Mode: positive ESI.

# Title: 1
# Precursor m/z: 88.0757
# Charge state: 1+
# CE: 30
88.076 ... 53% <C4H10NO+ (precursor)>; 71.050 ... 11% <C4H7O+>; 70.066 ... 100% <C4H8N+>; 61.029 ... 23%; 53.039 ... 6% <C4H5+>
Assignment: Likely formula C4H9NO ([M+H]+, ion C4H10NO+). RT = 10.6 min.
Possible structures for C4H9NO [M+H]+ (probability): 3-iminobutan-2-ol, CC(=N)C(C)O: 0.13; 4-iminobutan-2-ol, CC(O)CC=N: 0.08; 4-iminobutan-1-ol, N=CCCCO: 0.05; other: 0.74

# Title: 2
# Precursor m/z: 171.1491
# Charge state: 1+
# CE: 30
171.149 ... 100% <C9H19N2O+ (precursor)>; 148.977 ... 7%; 125.132 ... 3%; 89.071 ... 90% <C3H9N2O+>; 83.086 ... 21% <C6H11+>;
72.045 ... 73% <C3H6NO+>; 69.070 ... 14% <C5H9+>; 55.055 ... 7% <C4H7+>
Assignment: Likely formula C9H18N2O ([M+H]+, ion C9H19N2O+). RT = 11.0 min.
Possible structures for C9H18N2O [M+H]+ (probability): 3-Cyclohexyl-1,1-dimethylurea, CN(C)C(=O)NC1CCCCC1: 0.28; other: 0.72

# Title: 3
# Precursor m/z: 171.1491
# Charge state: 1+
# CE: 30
171.149 ... 100% <C9H19N2O+ (precursor)>; 148.977 ... 9%; 143.086 ... 4%; 130.967 ... 2%; 129.070 ... 11%;
125.132 ... 3%; 89.071 ... 92% <C3H9N2O+>; 83.086 ... 19% <C6H11+>; 83.049 ... 2%; 72.045 ... 71% <C3H6NO+>;
69.070 ... 13% <C5H9+>; 55.055 ... 8% <C4H7+>
Assignment: Likely formula C9H18N2O ([M+H]+, ion C9H19N2O+). RT = 10.8 min.
Possible structures for C9H18N2O [M+H]+ (probability): 3-Cyclohexyl-1,1-dimethylurea, CN(C)C(=O)NC1CCCCC1: 0.24; other: 0.76

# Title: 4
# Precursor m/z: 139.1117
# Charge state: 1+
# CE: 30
139.112 ... 100% <C9H15O+ (precursor)>; 121.101 ... 9% <C9H13+>; 83.049 ... 12% <C5H7O+>; 69.034 ... 90% <C4H5O+>
Assignment: The ion is C9H15O+. RT = 10.9 min.
Possible structures for C9H14O [M+H]+ (probability): Isophorone, CC1=CC(=O)CC(C)(C)C1: 0.16; Nona-2,5-dien-4-one, CC=CC(=O)C=CCCC: 0.07; other: 0.77

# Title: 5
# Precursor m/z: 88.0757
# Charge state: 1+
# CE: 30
88.076 ... 57% <C4H10NO+ (precursor)>; 86.007 ... 2%; 71.069 ... 2%; 71.050 ... 14% <C4H7O+>; 70.066 ... 100% <C4H8N+>;
61.029 ... 19%; 53.039 ... 8% <C4H5+>
Assignment: Likely formula C4H9NO ([M+H]+, ion C4H10NO+). RT = 10.8 min.
Possible structures for C4H9NO [M+H]+ (probability): 3-iminobutan-2-ol, CC(=N)C(C)O: 0.13; 4-iminobutan-2-ol, CC(O)CC=N: 0.08; 4-iminobutan-1-ol, N=CCCCO: 0.05; other: 0.74

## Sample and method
Mass spectrometer: Thermo Scientific Q Exactive Plus
